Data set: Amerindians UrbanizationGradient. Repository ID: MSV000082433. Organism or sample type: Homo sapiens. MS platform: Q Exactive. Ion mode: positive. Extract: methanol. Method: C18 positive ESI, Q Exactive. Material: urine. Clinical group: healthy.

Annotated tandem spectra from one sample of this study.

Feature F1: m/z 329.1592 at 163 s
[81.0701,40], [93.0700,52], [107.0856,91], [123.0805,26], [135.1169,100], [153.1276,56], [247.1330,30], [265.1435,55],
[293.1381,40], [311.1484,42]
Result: Composition C16H25O7+; not identified further. (p = 0.98).
Peak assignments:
  m/z 81.0701 C6H9+
  m/z 93.0700 C7H9+
  m/z 107.0856 C8H11+
  m/z 123.0805 C8H11O+
  m/z 135.1169 C10H15+
  m/z 153.1276 C10H17O+
  m/z 247.1330 C15H19O3+
  m/z 265.1435 C15H21O4+
  m/z 293.1381 C16H21O5+
  m/z 311.1484 C16H23O6+

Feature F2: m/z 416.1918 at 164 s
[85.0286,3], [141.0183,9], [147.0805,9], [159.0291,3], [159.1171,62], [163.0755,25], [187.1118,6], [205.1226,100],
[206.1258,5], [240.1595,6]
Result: C19H30NO9+; most likely C19H26O9 as [M+NH4]+. No structure assigned. (p = 1.00).
Peak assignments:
  m/z 141.0183 C6H5O4+
  m/z 147.0805 C10H11O+
  m/z 159.1171 C12H15+
  m/z 163.0755 C10H11O2+
  m/z 187.1118 C13H15O+
  m/z 205.1226 C13H17O2+
  m/z 240.1595 C13H22NO3+

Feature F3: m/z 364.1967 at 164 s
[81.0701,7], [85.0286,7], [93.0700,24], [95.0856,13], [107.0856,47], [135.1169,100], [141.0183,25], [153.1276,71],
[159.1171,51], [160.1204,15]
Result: C16H30NO8+; most likely C16H26O8 as [M+NH4]+. No structure assigned. Likely class: Organooxygen compounds. (p = 0.97).
Peak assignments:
  m/z 81.0701 C6H9+
  m/z 85.0286 C4H5O2+
  m/z 93.0700 C7H9+
  m/z 95.0856 C7H11+
  m/z 107.0856 C8H11+
  m/z 135.1169 C10H15+
  m/z 141.0183 C6H5O4+
  m/z 153.1276 C10H17O+
  m/z 159.1171 C12H15+

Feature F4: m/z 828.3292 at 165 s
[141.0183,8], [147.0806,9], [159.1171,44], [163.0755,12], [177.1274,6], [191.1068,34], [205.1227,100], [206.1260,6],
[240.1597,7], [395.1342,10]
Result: No confident match or formula.

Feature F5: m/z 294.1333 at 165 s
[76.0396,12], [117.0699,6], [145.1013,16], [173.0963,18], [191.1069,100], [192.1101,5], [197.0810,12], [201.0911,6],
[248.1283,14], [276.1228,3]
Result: C15H20NO5+; most likely C15H19NO5 as [M+H]+. No structure assigned. Likely class: Carboxylic acids and derivatives. (p = 0.99).
Peak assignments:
  m/z 76.0396 C2H6NO2+
  m/z 117.0699 C9H9+
  m/z 145.1013 C11H13+
  m/z 173.0963 C12H13O+
  m/z 191.1069 C12H15O2+
  m/z 197.0810 C10H13O4+
  m/z 201.0911 C13H13O2+
  m/z 248.1283 C14H18NO3+
Structure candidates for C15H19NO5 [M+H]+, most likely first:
  CC(Cc1ccc(C(C)C(=O)NCC(=O)O)cc1)C(=O)O (in silico), p=11%
  not listed, p=89%

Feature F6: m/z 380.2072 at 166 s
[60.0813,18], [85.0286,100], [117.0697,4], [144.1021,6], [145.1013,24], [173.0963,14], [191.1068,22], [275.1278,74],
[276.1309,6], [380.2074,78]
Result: C20H30NO6+; most likely C20H29NO6 as [M+H]+. No structure assigned. Likely class: Fatty Acyls. (p = 0.97).
Peak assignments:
  m/z 60.0813 C3H10N+
  m/z 85.0286 C4H5O2+
  m/z 144.1021 C7H14NO2+
  m/z 145.1013 C11H13+
  m/z 173.0963 C12H13O+
  m/z 191.1068 C12H15O2+
  m/z 275.1278 C16H19O4+
  m/z 380.2074 precursor
Structure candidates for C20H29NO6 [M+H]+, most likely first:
  CC(Cc1ccc(C(C)C(=O)O)cc1)C(=O)OC(CC(=O)[O-])C[N+](C)(C)C (in silico), p=12%
  CC(Cc1ccc(C(C)C(=O)OC(CC(=O)[O-])C[N+](C)(C)C)cc1)C(=O)O (in silico), p=6%
  not listed, p=82%

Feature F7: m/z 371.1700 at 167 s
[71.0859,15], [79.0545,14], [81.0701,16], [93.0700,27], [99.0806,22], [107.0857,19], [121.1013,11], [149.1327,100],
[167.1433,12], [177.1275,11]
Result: Composition C18H27O8+; not identified further. This ion alone may not settle the call. (p = 0.97).
Peak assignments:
  m/z 71.0859 C5H11+
  m/z 79.0545 C6H7+
  m/z 81.0701 C6H9+
  m/z 93.0700 C7H9+
  m/z 99.0806 C6H11O+
  m/z 107.0857 C8H11+
  m/z 121.1013 C9H13+
  m/z 149.1327 C11H17+
  m/z 167.1433 C11H19O+
  m/z 177.1275 C12H17O+

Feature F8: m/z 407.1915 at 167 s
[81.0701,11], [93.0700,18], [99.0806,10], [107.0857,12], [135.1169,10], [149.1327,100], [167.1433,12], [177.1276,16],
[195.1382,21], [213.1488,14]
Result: C18H31O10+; most likely C18H30O10 as [M+H]+. No structure assigned. (p = 0.96).
Peak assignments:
  m/z 81.0701 C6H9+
  m/z 93.0700 C7H9+
  m/z 99.0806 C6H11O+
  m/z 107.0857 C8H11+
  m/z 135.1169 C10H15+
  m/z 149.1327 C11H17+
  m/z 167.1433 C11H19O+
  m/z 177.1276 C12H17O+
  m/z 195.1382 C12H19O2+
  m/z 213.1488 C12H21O3+

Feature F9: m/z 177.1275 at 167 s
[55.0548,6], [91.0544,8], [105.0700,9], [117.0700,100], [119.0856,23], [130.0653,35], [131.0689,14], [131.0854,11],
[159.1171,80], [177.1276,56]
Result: Composition C12H17O+; not identified further. (p = 1.00) Co-elutes with F8, which gives this ion as a fragment: possibly formed in the source.
Peak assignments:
  m/z 55.0548 C4H7+
  m/z 91.0544 C7H7+
  m/z 105.0700 C8H9+
  m/z 117.0700 C9H9+
  m/z 119.0856 C9H11+
  m/z 131.0854 C10H11+
  m/z 159.1171 C12H15+
  m/z 177.1276 precursor

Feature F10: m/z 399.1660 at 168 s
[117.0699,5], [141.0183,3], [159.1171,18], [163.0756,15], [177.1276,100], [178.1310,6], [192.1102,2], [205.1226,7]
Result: C19H27O9+; most likely C19H26O9 as [M+H]+. No structure assigned. (p = 0.98).
Peak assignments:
  m/z 117.0699 C9H9+
  m/z 159.1171 C12H15+
  m/z 163.0756 C10H11O2+
  m/z 177.1276 C12H17O+
  m/z 205.1226 C13H17O2+

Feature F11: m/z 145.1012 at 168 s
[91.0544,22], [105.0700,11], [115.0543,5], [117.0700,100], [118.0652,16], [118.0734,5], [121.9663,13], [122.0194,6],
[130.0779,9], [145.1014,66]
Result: Composition C11H13+; not identified further. Possibly formed in the source. (p = 1.00) Possibly an in-source product of F5.
Peak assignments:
  m/z 91.0544 C7H7+
  m/z 105.0700 C8H9+
  m/z 115.0543 C9H7+
  m/z 117.0700 C9H9+
  m/z 145.1014 precursor

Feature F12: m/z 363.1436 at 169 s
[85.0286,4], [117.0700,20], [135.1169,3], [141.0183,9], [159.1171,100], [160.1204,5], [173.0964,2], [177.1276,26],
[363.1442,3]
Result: Composition C19H23O7+; not identified further. (p = 0.98).
Peak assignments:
  m/z 85.0286 C4H5O2+
  m/z 117.0700 C9H9+
  m/z 141.0183 C6H5O4+
  m/z 159.1171 C12H15+
  m/z 177.1276 C12H17O+
  m/z 363.1442 precursor

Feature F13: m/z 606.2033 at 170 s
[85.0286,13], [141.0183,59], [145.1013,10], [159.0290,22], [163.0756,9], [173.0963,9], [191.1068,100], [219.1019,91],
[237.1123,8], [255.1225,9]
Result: C25H36NO16+; most likely C25H32O16 as [M+NH4]+. No structure assigned. (p = 1.00).
Peak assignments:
  m/z 85.0286 C4H5O2+
  m/z 141.0183 C6H5O4+
  m/z 145.1013 C11H13+
  m/z 159.0290 C6H7O5+
  m/z 163.0756 C10H11O2+
  m/z 173.0963 C12H13O+
  m/z 191.1068 C12H15O2+
  m/z 219.1019 C13H15O3+
  m/z 237.1123 C13H17O4+
  m/z 255.1225 C13H19O5+

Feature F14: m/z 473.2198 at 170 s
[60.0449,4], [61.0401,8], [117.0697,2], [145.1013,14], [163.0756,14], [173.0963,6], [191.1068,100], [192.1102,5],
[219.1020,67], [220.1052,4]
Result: Composition C26H33O8+; not identified further. Likely class: Phenylpropanoic acids. (p = 0.98).
Peak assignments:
  m/z 145.1013 C11H13+
  m/z 163.0756 C10H11O2+
  m/z 173.0963 C12H13O+
  m/z 191.1068 C12H15O2+
  m/z 219.1020 C13H15O3+

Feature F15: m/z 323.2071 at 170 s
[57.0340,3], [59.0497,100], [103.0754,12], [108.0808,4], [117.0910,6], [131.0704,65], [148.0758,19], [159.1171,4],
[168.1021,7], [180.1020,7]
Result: C15H31O7+; most likely C15H30O7 as [M+H]+. No structure assigned. Likely class: Organooxygen compounds. (p = 0.97).
Peak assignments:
  m/z 59.0497 C3H7O+
  m/z 103.0754 C5H11O2+
  m/z 117.0910 C6H13O2+
  m/z 131.0704 C6H11O3+
Structure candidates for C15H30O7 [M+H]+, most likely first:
  CC(O)COC(C)COC(C)COC(C)COC(C)C(=O)O (in silico), p=16%
  CC(O)COC(C)COC(C)COC(C)COCCC(=O)O, p=3%
  not listed, p=81%

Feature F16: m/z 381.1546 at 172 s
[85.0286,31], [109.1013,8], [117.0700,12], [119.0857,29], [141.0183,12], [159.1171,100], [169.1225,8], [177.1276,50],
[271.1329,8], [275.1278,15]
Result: Composition C19H25O8+; not identified further. (p = 0.99).
Peak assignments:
  m/z 85.0286 C4H5O2+
  m/z 109.1013 C8H13+
  m/z 117.0700 C9H9+
  m/z 119.0857 C9H11+
  m/z 141.0183 C6H5O4+
  m/z 159.1171 C12H15+
  m/z 169.1225 C10H17O2+
  m/z 177.1276 C12H17O+
  m/z 271.1329 C17H19O3+
  m/z 275.1278 C16H19O4+

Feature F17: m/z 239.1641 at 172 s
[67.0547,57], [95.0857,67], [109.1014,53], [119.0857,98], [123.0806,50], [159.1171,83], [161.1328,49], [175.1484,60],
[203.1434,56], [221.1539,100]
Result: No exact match. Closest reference: 1-methyl-4-(6-methylhept-5-en-2-yl)-2,3-dioxabicyclo[2.2.2]oct-5-ene, CC(C)=CCCC(C)C12C=CC(C)(CC1)OO2 ([M+H]+ 237.1849), shifted by +1.9793 (+O -CH2). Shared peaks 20, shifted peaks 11. So [M+H]+ of C14H22O3. The formula is firmer than the structure.
Peak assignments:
  m/z 67.0547 C5H7+
  m/z 95.0857 C7H11+
  m/z 109.1014 C8H13+
  m/z 119.0857 C9H11+
  m/z 123.0806 C8H11O+
  m/z 159.1171 C12H15+
  m/z 161.1328 C12H17+
  m/z 175.1484 C13H19+
  m/z 203.1434 C14H19O+
  m/z 221.1539 C14H21O2+

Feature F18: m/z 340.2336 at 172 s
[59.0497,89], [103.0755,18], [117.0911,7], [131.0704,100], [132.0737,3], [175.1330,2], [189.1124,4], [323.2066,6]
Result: C15H34NO7+; most likely C15H30O7 as [M+NH4]+. No structure assigned. (p = 1.00).
Peak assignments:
  m/z 59.0497 C3H7O+
  m/z 103.0755 C5H11O2+
  m/z 117.0911 C6H13O2+
  m/z 131.0704 C6H11O3+
  m/z 323.2066 C15H31O7+
Structure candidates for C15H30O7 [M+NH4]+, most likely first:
  CC(O)COC(C)COC(C)COC(C)COC(C)C(=O)O (in silico), p=17%
  not listed, p=83%

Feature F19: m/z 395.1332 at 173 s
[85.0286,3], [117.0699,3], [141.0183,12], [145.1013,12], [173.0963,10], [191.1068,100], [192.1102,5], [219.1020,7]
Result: Composition C19H23O9+; not identified further. (p = 0.92).
Peak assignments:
  m/z 141.0183 C6H5O4+
  m/z 145.1013 C11H13+
  m/z 173.0963 C12H13O+
  m/z 191.1068 C12H15O2+
  m/z 219.1020 C13H15O3+

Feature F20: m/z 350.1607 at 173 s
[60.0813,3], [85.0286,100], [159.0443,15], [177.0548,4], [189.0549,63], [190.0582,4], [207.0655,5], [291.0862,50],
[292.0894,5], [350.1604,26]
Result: Composition C18H24NO6+; not identified further. (p = 0.92).
Peak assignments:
  m/z 85.0286 C4H5O2+
  m/z 159.0443 C10H7O2+
  m/z 189.0549 C11H9O3+
  m/z 207.0655 C11H11O4+
  m/z 291.0862 C15H15O6+
  m/z 350.1604 precursor

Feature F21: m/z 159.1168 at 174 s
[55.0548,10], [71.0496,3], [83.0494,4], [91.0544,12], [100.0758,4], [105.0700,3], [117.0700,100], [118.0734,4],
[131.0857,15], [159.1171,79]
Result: Composition C12H15+; not identified further. Possibly formed in the source. (p = 0.99).
Peak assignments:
  m/z 55.0548 C4H7+
  m/z 91.0544 C7H7+
  m/z 117.0700 C9H9+
  m/z 131.0857 C10H11+
  m/z 159.1171 precursor

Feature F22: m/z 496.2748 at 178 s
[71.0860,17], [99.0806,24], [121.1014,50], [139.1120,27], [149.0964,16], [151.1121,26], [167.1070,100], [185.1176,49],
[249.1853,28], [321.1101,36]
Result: C22H42NO11+; most likely C22H38O11 as [M+NH4]+. No structure assigned. (p = 0.97).
Peak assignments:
  m/z 71.0860 C5H11+
  m/z 99.0806 C6H11O+
  m/z 121.1014 C9H13+
  m/z 139.1120 C9H15O+
  m/z 149.0964 C10H13O+
  m/z 151.1121 C10H15O+
  m/z 167.1070 C10H15O2+
  m/z 185.1176 C10H17O3+
  m/z 249.1853 C16H25O2+

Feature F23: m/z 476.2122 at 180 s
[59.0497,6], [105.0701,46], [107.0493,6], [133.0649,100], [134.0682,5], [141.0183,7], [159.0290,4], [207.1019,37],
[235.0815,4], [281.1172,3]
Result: C21H34NO11+; most likely C21H30O11 as [M+NH4]+. No structure assigned. (p = 0.95).
Peak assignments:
  m/z 59.0497 C3H7O+
  m/z 105.0701 C8H9+
  m/z 107.0493 C7H7O+
  m/z 133.0649 C9H9O+
  m/z 141.0183 C6H5O4+
  m/z 207.1019 C12H15O3+

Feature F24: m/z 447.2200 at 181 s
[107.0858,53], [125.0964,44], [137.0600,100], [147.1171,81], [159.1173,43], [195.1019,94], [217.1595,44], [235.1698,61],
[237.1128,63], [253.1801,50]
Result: Composition C21H35O10+; not identified further. (p = 0.98).
Peak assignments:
  m/z 107.0858 C8H11+
  m/z 125.0964 C8H13O+
  m/z 137.0600 C8H9O2+
  m/z 147.1171 C11H15+
  m/z 159.1173 C12H15+
  m/z 195.1019 C11H15O3+
  m/z 217.1595 C15H21O+
  m/z 235.1698 C15H23O2+
  m/z 237.1128 C13H17O4+
  m/z 253.1801 C15H25O3+

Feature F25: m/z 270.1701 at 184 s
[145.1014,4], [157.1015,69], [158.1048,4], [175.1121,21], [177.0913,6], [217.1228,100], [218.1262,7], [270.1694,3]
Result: C14H24NO4+; most likely C14H20O4 as [M+NH4]+. No structure assigned. (p = 0.98).
Peak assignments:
  m/z 157.1015 C12H13+
  m/z 175.1121 C12H15O+
  m/z 177.0913 C11H13O2+
  m/z 217.1228 C14H17O2+
  m/z 270.1694 precursor

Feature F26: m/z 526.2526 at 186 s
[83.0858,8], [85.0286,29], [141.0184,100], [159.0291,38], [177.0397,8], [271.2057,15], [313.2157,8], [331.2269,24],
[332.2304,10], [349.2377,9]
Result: C22H40NO13+; most likely C22H36O13 as [M+NH4]+. No structure assigned. (p = 0.92).
Peak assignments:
  m/z 83.0858 C6H11+
  m/z 85.0286 C4H5O2+
  m/z 141.0184 C6H5O4+
  m/z 159.0291 C6H7O5+
  m/z 177.0397 C6H9O6+
  m/z 271.2057 C19H27O+
  m/z 313.2157 C21H29O2+
  m/z 331.2269 C21H31O3+
  m/z 349.2377 C21H33O4+

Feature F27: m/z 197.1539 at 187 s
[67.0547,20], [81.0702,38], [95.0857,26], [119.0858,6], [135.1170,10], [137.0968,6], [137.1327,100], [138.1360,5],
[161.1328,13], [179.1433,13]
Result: Composition C12H21O2+; not identified further. (p = 1.00).
Peak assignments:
  m/z 67.0547 C5H7+
  m/z 81.0702 C6H9+
  m/z 95.0857 C7H11+
  m/z 119.0858 C9H11+
  m/z 135.1170 C10H15+
  m/z 137.0968 C9H13O+
  m/z 137.1327 C10H17+
  m/z 161.1328 C12H17+
  m/z 179.1433 C12H19O+

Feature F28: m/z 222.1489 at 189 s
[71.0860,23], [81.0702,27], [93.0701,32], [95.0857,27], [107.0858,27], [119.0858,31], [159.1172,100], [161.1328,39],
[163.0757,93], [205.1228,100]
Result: Composition C13H20NO2+; not identified further. (p = 0.99).
Peak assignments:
  m/z 71.0860 C5H11+
  m/z 81.0702 C6H9+
  m/z 93.0701 C7H9+
  m/z 95.0857 C7H11+
  m/z 107.0858 C8H11+
  m/z 119.0858 C9H11+
  m/z 159.1172 C12H15+
  m/z 161.1328 C12H17+
  m/z 163.0757 C10H11O2+
  m/z 205.1228 C13H17O2+

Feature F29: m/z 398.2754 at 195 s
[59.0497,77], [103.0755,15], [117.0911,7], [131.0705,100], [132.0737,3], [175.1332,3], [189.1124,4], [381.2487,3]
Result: C18H40NO8+; most likely C18H36O8 as [M+NH4]+. No structure assigned. Likely class: Organooxygen compounds. (p = 0.99).
Peak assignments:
  m/z 59.0497 C3H7O+
  m/z 103.0755 C5H11O2+
  m/z 117.0911 C6H13O2+
  m/z 131.0705 C6H11O3+
  m/z 189.1124 C9H17O4+
Structure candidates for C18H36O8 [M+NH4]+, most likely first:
  CC(O)COC(C)COC(C)COC(C)COC(C)COC(C)C(=O)O (in silico), p=20%
  CC(O)COC(C)COC(C)COC(C)C(=O)OC(C)COC(C)CO, p=3%
  not listed, p=77%

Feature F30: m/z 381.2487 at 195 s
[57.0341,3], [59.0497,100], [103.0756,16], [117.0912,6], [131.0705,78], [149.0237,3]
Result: C18H37O8+; most likely C18H36O8 as [M+H]+. No structure assigned. Likely class: Organooxygen compounds. (p = 0.96).
Peak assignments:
  m/z 59.0497 C3H7O+
  m/z 103.0756 C5H11O2+
  m/z 117.0912 C6H13O2+
  m/z 131.0705 C6H11O3+
Structure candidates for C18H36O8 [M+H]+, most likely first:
  CC(O)COC(C)COC(C)COC(C)COC(C)COC(C)C(=O)O (in silico), p=18%
  CC(O)COC(C)COC(C)COC(C)C(=O)OC(C)COC(C)CO, p=5%
  CC(O)COC(C)COC(C)COC(C)COC(C)COCCC(=O)O, p=3%
  not listed, p=74%

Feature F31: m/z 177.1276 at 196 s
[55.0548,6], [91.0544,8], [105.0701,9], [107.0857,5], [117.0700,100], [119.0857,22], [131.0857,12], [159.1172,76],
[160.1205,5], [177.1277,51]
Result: Composition C12H17O+; not identified further. Possibly formed in the source. (p = 1.00).
Peak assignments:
  m/z 55.0548 C4H7+
  m/z 91.0544 C7H7+
  m/z 105.0701 C8H9+
  m/z 107.0857 C8H11+
  m/z 117.0700 C9H9+
  m/z 119.0857 C9H11+
  m/z 131.0857 C10H11+
  m/z 159.1172 C12H15+
  m/z 177.1277 precursor

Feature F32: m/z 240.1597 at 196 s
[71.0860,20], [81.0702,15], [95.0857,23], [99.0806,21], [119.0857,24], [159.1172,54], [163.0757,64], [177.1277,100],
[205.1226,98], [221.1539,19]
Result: C13H22NO3+; most likely C13H18O3 as [M+NH4]+. No structure assigned. (p = 0.94).
Peak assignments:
  m/z 71.0860 C5H11+
  m/z 81.0702 C6H9+
  m/z 95.0857 C7H11+
  m/z 99.0806 C6H11O+
  m/z 119.0857 C9H11+
  m/z 159.1172 C12H15+
  m/z 163.0757 C10H11O2+
  m/z 177.1277 C12H17O+
  m/z 205.1226 C13H17O2+
Structure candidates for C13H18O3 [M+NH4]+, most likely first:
  2-Hydroxyibuprofen, CC(C(=O)O)c1ccc(CC(C)(C)O)cc1, p=23%
  1-Hydroxyibuprofen, CC(C(=O)O)c1ccc(C(O)C(C)C)cc1, p=12%
  not listed, p=65%

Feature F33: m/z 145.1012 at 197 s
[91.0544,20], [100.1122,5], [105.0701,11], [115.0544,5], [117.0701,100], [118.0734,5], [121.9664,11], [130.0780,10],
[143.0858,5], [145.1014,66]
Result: Composition C11H13+; not identified further. (p = 1.00).
Peak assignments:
  m/z 91.0544 C7H7+
  m/z 105.0701 C8H9+
  m/z 115.0544 C9H7+
  m/z 117.0701 C9H9+
  m/z 145.1014 precursor

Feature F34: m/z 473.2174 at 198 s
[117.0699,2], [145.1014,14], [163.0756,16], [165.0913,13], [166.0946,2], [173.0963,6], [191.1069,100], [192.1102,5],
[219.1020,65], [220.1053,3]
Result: Composition C26H33O8+; not identified further. Likely class: Phenylpropanoic acids. (p = 0.98).
Peak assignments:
  m/z 145.1014 C11H13+
  m/z 163.0756 C10H11O2+
  m/z 165.0913 C10H13O2+
  m/z 173.0963 C12H13O+
  m/z 191.1069 C12H15O2+
  m/z 219.1020 C13H15O3+

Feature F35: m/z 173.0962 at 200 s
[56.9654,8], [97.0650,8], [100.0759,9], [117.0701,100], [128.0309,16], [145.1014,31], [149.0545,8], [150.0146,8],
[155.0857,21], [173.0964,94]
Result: Composition C12H13O+; not identified further. (p = 1.00).
Peak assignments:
  m/z 97.0650 C6H9O+
  m/z 117.0701 C9H9+
  m/z 145.1014 C11H13+
  m/z 155.0857 C12H11+
  m/z 173.0964 precursor

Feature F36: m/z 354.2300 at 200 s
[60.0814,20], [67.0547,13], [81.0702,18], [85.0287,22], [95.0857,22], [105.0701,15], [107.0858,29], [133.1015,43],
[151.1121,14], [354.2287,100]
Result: C19H32NO5+; most likely C19H31NO5 as [M+H]+. No structure assigned. Likely class: Fatty Acyls. (p = 0.93).
Peak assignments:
  m/z 60.0814 C3H10N+
  m/z 67.0547 C5H7+
  m/z 81.0702 C6H9+
  m/z 85.0287 C4H5O2+
  m/z 95.0857 C7H11+
  m/z 105.0701 C8H9+
  m/z 107.0858 C8H11+
  m/z 133.1015 C10H13+
  m/z 151.1121 C10H15O+
  m/z 354.2287 precursor
Structure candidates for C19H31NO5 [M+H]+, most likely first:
  CCC=CCC1C(=O)CCC1CC(=O)OC(CC(=O)[O-])C[N+](C)(C)C (in silico), p=18%
  not listed, p=82%

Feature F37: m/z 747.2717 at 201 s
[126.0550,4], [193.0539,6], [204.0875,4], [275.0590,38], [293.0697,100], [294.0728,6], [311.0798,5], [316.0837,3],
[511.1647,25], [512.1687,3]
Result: No confident match or formula.

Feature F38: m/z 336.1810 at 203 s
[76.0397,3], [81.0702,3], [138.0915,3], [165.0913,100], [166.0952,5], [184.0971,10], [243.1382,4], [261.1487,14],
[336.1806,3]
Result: C18H26NO5+; most likely C18H25NO5 as [M+H]+. No structure assigned. Likely class: Carboxylic acids and derivatives. (p = 0.98).
Peak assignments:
  m/z 165.0913 C10H13O2+
  m/z 184.0971 C9H14NO3+
  m/z 243.1382 C16H19O2+
  m/z 261.1487 C16H21O3+
  m/z 336.1806 precursor
Structure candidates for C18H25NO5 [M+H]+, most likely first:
  alpha-CEHC glycine, Cc1c(C)c2c(c(C)c1O)CCC(C)(CCC(=O)NCC(=O)O)O2, p=47%
  not listed, p=53%
